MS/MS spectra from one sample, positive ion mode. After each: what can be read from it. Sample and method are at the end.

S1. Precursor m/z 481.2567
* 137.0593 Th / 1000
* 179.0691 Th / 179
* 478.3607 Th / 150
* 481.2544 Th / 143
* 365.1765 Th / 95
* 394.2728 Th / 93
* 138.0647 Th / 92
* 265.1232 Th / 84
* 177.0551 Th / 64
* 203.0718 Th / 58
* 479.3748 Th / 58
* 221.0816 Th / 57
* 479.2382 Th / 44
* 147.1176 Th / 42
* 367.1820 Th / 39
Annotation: Not annotated. tR 459 s.

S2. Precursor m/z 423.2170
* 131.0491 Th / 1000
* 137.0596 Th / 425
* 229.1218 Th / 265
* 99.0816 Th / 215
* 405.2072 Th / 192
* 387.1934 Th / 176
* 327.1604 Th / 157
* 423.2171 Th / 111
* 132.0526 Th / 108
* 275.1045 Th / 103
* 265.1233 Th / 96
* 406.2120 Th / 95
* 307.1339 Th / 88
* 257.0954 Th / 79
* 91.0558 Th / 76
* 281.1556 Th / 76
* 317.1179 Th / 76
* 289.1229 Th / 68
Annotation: C26H31O5+; most likely C26H30O5 as [M+H]+. No structure assigned. (p = 0.94). tR 463 s.
Annotated peaks: 131.0491 C9H7O+; 229.1218 C15H17O2+; 265.1233 C18H17O2+; 289.1229 C20H17O2+; 307.1339 C20H19O3+; 327.1604 C20H23O4+ (loss of C6H8O); 405.2072 C26H29O4+ (loss of H2O); 423.2171 C26H31O5+ (precursor)

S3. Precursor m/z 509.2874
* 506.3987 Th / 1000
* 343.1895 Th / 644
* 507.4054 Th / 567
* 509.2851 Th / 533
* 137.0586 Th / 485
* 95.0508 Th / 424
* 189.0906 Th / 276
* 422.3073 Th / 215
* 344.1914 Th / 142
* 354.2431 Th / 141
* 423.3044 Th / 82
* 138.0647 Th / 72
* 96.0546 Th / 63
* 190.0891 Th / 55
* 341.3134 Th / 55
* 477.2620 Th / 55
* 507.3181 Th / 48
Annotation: Not annotated. tR 469 s.

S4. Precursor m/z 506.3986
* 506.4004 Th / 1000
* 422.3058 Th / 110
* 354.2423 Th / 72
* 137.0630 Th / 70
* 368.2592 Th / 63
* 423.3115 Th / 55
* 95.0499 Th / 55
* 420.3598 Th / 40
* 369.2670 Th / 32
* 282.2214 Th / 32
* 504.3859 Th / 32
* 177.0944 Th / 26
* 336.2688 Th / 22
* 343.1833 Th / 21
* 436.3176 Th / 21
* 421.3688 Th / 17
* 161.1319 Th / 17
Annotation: Unknown. tR 470 s.

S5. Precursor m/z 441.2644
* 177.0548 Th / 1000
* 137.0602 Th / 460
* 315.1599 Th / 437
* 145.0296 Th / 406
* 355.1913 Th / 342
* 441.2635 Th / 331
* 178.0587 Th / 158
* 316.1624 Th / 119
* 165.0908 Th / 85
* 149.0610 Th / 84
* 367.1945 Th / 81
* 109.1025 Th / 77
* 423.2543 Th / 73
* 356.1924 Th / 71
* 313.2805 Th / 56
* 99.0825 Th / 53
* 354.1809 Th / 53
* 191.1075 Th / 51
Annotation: The ion is C27H37O5+. (p = 0.91). tR 472 s.
Annotated peaks: 145.0296 C9H5O2+; 165.0908 C10H13O2+; 177.0548 C10H9O3+; 191.1075 C12H15O2+; 315.1599 C19H23O4+; 355.1913 C22H27O4+ (loss of C5H10O); 423.2543 C27H35O4+ (loss of H2O); 441.2635 C27H37O5+ (precursor)

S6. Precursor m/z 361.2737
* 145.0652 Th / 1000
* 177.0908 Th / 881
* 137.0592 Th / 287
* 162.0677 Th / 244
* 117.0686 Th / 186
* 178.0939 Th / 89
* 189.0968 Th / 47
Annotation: The ion is C23H37O3+. Likely class: Phenols. (p = 0.99). tR 483 s.
Annotated peaks: 145.0652 C10H9O+; 162.0677 C10H10O2+•; 177.0908 C11H13O2+

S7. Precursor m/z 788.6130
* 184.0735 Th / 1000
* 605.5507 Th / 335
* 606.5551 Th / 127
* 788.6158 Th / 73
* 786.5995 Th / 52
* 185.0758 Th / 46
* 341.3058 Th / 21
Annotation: C44H87NO8P+; most likely C44H86NO8P as [M+H]+. No structure assigned. (p = 0.93). tR 507 s.
Annotated peaks: 184.0735 C5H15NO4P+; 605.5507 C39H73O4+; 788.6158 C44H87NO8P+ (precursor)

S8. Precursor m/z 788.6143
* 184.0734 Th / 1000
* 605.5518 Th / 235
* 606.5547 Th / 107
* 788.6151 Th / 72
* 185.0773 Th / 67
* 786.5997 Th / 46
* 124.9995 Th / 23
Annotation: Level 3: PC 36:1 | C44H86NO8P | [M+H]+. tR 514 s.
Annotated peaks: 184.0734 C5H15NO4P+; 605.5518 C39H73O4+; 788.6151 C44H87NO8P+ (precursor)

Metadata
Source given for the study: food metagenome
Instrument: maXis
Preparation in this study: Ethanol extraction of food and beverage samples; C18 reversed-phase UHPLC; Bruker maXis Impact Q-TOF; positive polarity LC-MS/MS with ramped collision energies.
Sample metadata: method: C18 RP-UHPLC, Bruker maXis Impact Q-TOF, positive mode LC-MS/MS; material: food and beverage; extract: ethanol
Study: Global Foodomics dataset 3500
Tags: food
Repository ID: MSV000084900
